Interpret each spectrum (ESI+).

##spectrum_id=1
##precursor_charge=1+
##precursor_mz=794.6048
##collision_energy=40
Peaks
(60.081 131) C3H10N+
(71.073 55)
(86.096 557) C5H12N+
(98.984 57) H4O4P+
(104.107 58) C5H14NO+
(125.000 388) C2H6O4P+
(184.073 1000) C5H15NO4P+
(794.605 21) C46H85NO7P+ (precursor)
Call: Lipid: PC O-38:5 (C46H84NO7P, [M+H]+). Retention time: 15.0 min.

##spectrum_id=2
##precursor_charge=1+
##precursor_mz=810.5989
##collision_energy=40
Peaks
(60.081 108) C3H10N+
(71.073 57)
(86.097 592) C5H12N+
(98.984 51) H4O4P+
(104.107 35)
(125.000 386) C2H6O4P+
(184.073 1000) C5H15NO4P+
(185.077 25)
(810.601 38) C46H85NO8P+ (precursor)
Call: Level 3: PC 38:4 | C46H84NO8P | [M+H]+. Retention time: 15.0 min.

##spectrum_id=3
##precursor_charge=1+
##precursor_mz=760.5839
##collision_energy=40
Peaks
(60.081 114) C3H10N+
(71.073 49)
(86.096 565) C5H12N+
(98.984 41) H4O4P+
(104.107 34)
(125.000 355) C2H6O4P+
(184.073 1000) C5H15NO4P+
(185.077 31)
(760.584 36) C42H83NO8P+ (precursor)
Call: Level 3: PC 34:1 | C42H82NO8P | [M+H]+. Retention time: 15.3 min.

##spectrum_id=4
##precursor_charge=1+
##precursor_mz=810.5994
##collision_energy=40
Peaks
(60.081 114) C3H10N+
(71.073 65)
(86.097 639) C5H12N+
(98.984 56) H4O4P+
(104.107 39)
(125.000 402) C2H6O4P+
(184.073 1000) C5H15NO4P+
(185.077 23)
(810.601 37) C46H85NO8P+ (precursor)
Call: Level 3: PC 38:4 | C46H84NO8P | [M+H]+. Retention time: 15.4 min.

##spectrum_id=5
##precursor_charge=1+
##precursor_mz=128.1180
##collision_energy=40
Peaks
(55.055 58) C4H7+ (C2H7N3 lost)
(58.065 265) C3H8N+ (C3H6N2 lost)
(59.061 89) C2H7N2+ (C4H7N lost)
(68.049 60) C4H6N+ (C2H8N2 lost)
(70.065 967) C4H8N+ (C2H6N2 lost)
(77.092 57)
(85.014 57)
(85.076 247) C4H9N2+ (C2H5N lost)
(86.060 292)
(87.055 90)
(92.076 80)
(94.012 57)
(111.092 1000) C6H11N2+ (NH3 lost)
Call: Ion C6H14N3+, likely [M+H]+ of C6H13N3; structure open. Retention time: 15.4 min.
Possible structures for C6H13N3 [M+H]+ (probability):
  2-(2-methyl-4,5-dihydroimidazol-1-yl)ethanamine, CC1=NCCN1CCN 0.23
  (2-methyl-1,4,5,6-tetrahydropyrimidin-6-yl)methanamine, CC1=NCCC(CN)N1 0.06
  2,6-dimethyl-1,4,5,6-tetrahydropyrimidin-4-amine, CC1=NC(N)CC(C)N1 0.04
  not listed 0.67

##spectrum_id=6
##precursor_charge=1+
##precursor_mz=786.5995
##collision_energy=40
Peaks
(60.081 118) C3H10N+
(71.073 55)
(86.097 560) C5H12N+
(98.984 49) H4O4P+
(104.107 37)
(125.000 375) C2H6O4P+
(184.073 1000) C5H15NO4P+
(185.077 25)
(786.599 40) C44H85NO8P+ (precursor)
Call: Lipid: PC 36:2 (C44H84NO8P, [M+H]+). Retention time: 15.5 min.

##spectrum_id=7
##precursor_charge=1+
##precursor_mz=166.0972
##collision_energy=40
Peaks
(66.034 25)
(83.061 133) C4H7N2+ (C4H5NO lost)
(83.930 20)
(84.044 56) C4H6NO+ (C4H6N2 lost)
(84.960 91)
(107.060 77) C6H7N2+ (C2H5NO lost)
(124.087 1000) C6H10N3+ (C2H2O lost)
(125.071 49) C6H9N2O+ (C2H3N lost)
(125.083 52)
(125.091 22)
(142.967 44)
(148.087 51) C8H10N3+ (H2O lost)
(166.097 104) C8H12N3O+ (precursor)
Call: Ion C8H12N3O+, likely [M+H]+ of C8H11N3O; structure open. Retention time: 15.8 min.

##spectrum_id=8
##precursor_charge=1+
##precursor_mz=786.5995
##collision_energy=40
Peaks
(60.081 120) C3H10N+
(71.073 55)
(86.097 569) C5H12N+
(98.984 52) H4O4P+
(104.107 35)
(125.000 385) C2H6O4P+
(184.073 1000) C5H15NO4P+
(185.077 23)
(786.600 40) C44H85NO8P+ (precursor)
Call: Fragments are those of a phosphatidylcholine. Mass fits PC 36:2, C44H84NO8P, as [M+H]+. Retention time: 15.8 min.

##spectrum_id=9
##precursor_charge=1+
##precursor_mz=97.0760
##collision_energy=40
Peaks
(56.050 1000) C3H6N+ (C2H3N lost)
(57.045 94) C2H5N2+ (C3H4 lost)
(69.045 29)
(97.076 422) C5H9N2+ (precursor)
Call: Composition C5H9N2+; not identified further. Class: Azoles. Retention time: 15.8 min.

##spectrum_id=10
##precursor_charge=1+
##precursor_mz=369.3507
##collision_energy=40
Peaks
(55.055 323) C4H7+
(67.054 485) C5H7+
(69.070 438) C5H9+
(81.070 1000) C6H9+
(93.070 446) C7H9+
(95.086 742) C7H11+
(105.070 569) C8H9+
(107.086 379) C8H11+
(109.101 695) C8H13+
(119.085 387) C9H11+
(135.117 339) C10H15+
(147.117 720) C11H15+
(161.132 526) C12H17+
(369.351 767) C27H45+ (precursor)
Call: Composition C27H45+; not identified further. Class: Steroids and steroid derivatives. Retention time: 15.9 min.

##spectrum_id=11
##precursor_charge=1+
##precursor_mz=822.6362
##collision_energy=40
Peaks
(60.081 170) C3H10N+
(71.073 77)
(86.096 662) C5H12N+
(98.984 50) H4O4P+
(108.942 31)
(125.000 410) C2H6O4P+
(176.176 33)
(184.073 1000) C5H15NO4P+
(185.078 44)
(265.305 39)
(464.546 44)
(822.628 42) C48H89NO7P+ (precursor)
Call: Level 3: PC O-40:5 | C48H88NO7P | [M+H]+. Retention time: 15.9 min.

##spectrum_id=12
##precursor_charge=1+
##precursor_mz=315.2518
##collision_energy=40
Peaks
(55.055 214) C4H7+
(67.055 113) C5H7+
(69.070 1000) C5H9+
(79.055 146) C6H7+
(81.070 435) C6H9+
(93.070 520) C7H9+
(95.086 164) C7H11+
(97.101 366) C7H13+
(107.086 130) C8H11+
(111.117 151) C8H15+
(121.101 729) C9H13+ (C9H22O4 lost)
(139.112 797) C9H15O+ (C9H20O3 lost)
(203.128 920) C10H19O4+ (C8H16 lost)
(259.190 145) C14H27O4+ (piece *OC(=O)CCCCCCCCC(=O)OCCCC)
Call: [M+H]+ of Dibutyl sebacate (C18H34O4); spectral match. C(CCCCCCCC(=O)OCCCC)C(=O)OCCCC. Compound class: Lipids and lipid-like molecules > Fatty Acyls. Retention time: 16.1 min.

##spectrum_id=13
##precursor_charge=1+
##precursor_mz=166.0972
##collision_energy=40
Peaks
(83.061 109) C4H7N2+ (C4H5NO lost)
(84.044 34)
(84.960 82)
(107.061 57) C6H7N2+ (C2H5NO lost)
(124.087 1000) C6H10N3+ (C2H2O lost)
(125.071 39)
(125.082 55)
(125.090 47)
(142.967 43)
(148.087 50) C8H10N3+ (H2O lost)
(166.097 112) C8H12N3O+ (precursor)
Call: Ion C8H12N3O+, likely [M+H]+ of C8H11N3O; structure open. Retention time: 16.3 min.

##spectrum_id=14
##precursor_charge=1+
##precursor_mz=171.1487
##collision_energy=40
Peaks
(55.055 331) C4H7+ (C5H12N2O lost)
(72.044 1000) C3H6NO+ (C6H13N lost)
(83.085 126) C6H11+ (C3H8N2O lost)
(89.071 491) C3H9N2O+ (C6H10 lost)
(171.149 536) C9H19N2O+ (precursor)
Call: Ion C9H19N2O+, likely [M+H]+ of C9H18N2O; structure open. Retention time: 16.5 min.
Possible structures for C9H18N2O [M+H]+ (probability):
  3-Cyclohexyl-1,1-dimethylurea, CN(C)C(=O)NC1CCCCC1 0.26
  not listed 0.74

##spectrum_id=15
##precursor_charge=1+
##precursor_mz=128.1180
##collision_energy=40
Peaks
(58.065 261) C3H8N+ (C3H6N2 lost)
(59.061 202) C2H7N2+ (C4H7N lost)
(70.065 923) C4H8N+ (C2H6N2 lost)
(82.065 36)
(83.060 47) C4H7N2+ (C2H7N lost)
(85.007 159)
(85.040 51)
(85.076 272) C4H9N2+ (C2H5N lost)
(86.060 228)
(87.055 162)
(88.076 52)
(111.092 1000) C6H11N2+ (NH3 lost)
(128.118 98) C6H14N3+ (precursor)
Call: Ion C6H14N3+, likely [M+H]+ of C6H13N3; structure open. Retention time: 16.5 min.
Possible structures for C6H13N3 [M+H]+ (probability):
  2-(2-methyl-4,5-dihydroimidazol-1-yl)ethanamine, CC1=NCCN1CCN 0.23
  (2-methyl-1,4,5,6-tetrahydropyrimidin-6-yl)methanamine, CC1=NCCC(CN)N1 0.06
  2,6-dimethyl-1,4,5,6-tetrahydropyrimidin-4-amine, CC1=NC(N)CC(C)N1 0.04
  not listed 0.67

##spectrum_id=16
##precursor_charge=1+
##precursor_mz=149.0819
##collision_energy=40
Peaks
(67.029 1000) C3H3N2+ (C4H6N2 lost)
(107.060 22)
(108.068 53)
Call: Composition C7H9N4+; not identified further. Retention time: 17.1 min.
Possible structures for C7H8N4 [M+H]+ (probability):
  (2,6-dimethylpyrimidin-4-yl)cyanamide, Cc1cc(NC#N)nc(C)n1 0.19
  (4,6-Dimethylpyrimidin-2-yl)cyanamide, Cc1cc(C)nc(NC#N)n1 0.12
  not listed 0.69

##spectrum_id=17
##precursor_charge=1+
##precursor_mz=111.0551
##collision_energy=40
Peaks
(55.018 84) C3H3O+ (C2H4N2 lost)
(67.029 26)
(68.013 61) C3H2NO+ (C2H5N lost)
(68.050 33)
(69.045 311) C3H5N2+ (C2H2O lost)
(70.029 57) C3H4NO+ (C2H3N lost)
(70.053 1000)
(71.037 392)
(75.031 26)
(82.052 84)
(83.060 115) C4H7N2+ (CO lost)
(84.068 60)
(93.045 47) C5H5N2+ (H2O lost)
(111.056 170) C5H7N2O+ (precursor)
Call: Composition C5H7N2O+; not identified further. Retention time: 17.1 min.

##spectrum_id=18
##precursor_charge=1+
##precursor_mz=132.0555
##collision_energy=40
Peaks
(52.019 406) C3H2N+ (C4H4N2 lost)
(64.018 127) C4H2N+ (C3H4N2 lost)
(65.026 334) C4H3N+•
(66.021 31)
(80.050 85)
(91.029 911) C5H3N2+ (C2H3N lost)
(92.037 1000) C5H4N2+•
(93.045 157) C5H5N2+ (C2HN lost)
(105.045 251) C6H5N2+ (HCN lost)
(106.040 30)
(106.053 109) C6H6N2+•
(107.048 175) C5H5N3+•
(118.040 85) C6H4N3+ (CH2 lost)
(132.056 814) C7H6N3+ (precursor)
Call: Composition C7H6N3+; not identified further. Retention time: 17.2 min.

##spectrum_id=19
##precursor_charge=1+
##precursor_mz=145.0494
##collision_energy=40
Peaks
(53.039 427) C4H5+ (C2H4O4 lost)
(69.034 731) C4H5O+ (C2H4O3 lost)
(71.910 366)
(83.013 1000) C4H3O2+ (C2H6O2 lost)
(85.028 955) C4H5O2+ (C2H4O2 lost)
(111.967 390)
Call: Composition C6H9O4+; not identified further. Retention time: 17.3 min.

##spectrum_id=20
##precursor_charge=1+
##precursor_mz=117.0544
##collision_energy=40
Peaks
(57.034 187) C3H5O+ (C2H4O2 lost)
(69.033 1000) C4H5O+ (CH4O2 lost)
(71.049 225) C4H7O+ (CH2O2 lost)
(73.028 394) C3H5O2+ (C2H4O lost)
(77.026 182)
Call: Composition C5H9O3+; not identified further. Retention time: 17.4 min.

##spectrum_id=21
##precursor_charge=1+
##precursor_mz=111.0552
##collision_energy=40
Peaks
(53.026 25)
(56.013 25)
(56.050 72) C3H6N+ (C2HNO lost)
(57.058 178)
(67.042 63)
(69.045 493) C3H5N2+ (C2H2O lost)
(83.061 1000) C4H7N2+ (CO lost)
(84.044 27)
(84.068 245)
(93.045 28)
(94.053 31)
(95.060 179)
(97.040 168) C4H5N2O+ (CH2 lost)
(111.055 857) C5H7N2O+ (precursor)
Call: Composition C5H7N2O+; not identified further. Retention time: 17.5 min.
Possible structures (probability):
  1-methylpyrimidin-1-ium-5-ol, C[n+]1cncc(O)c1 as [M]+ 0.08
  4-methyl-1H-pyrazin-4-ium-2-one, C[n+]1ccnc([O-])c1 as [M]+ 0.05
  not listed 0.87

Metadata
Source: Canis lupus familiaris
MS platform: Thermo Q Exactive Orbitrap
Material: serum
This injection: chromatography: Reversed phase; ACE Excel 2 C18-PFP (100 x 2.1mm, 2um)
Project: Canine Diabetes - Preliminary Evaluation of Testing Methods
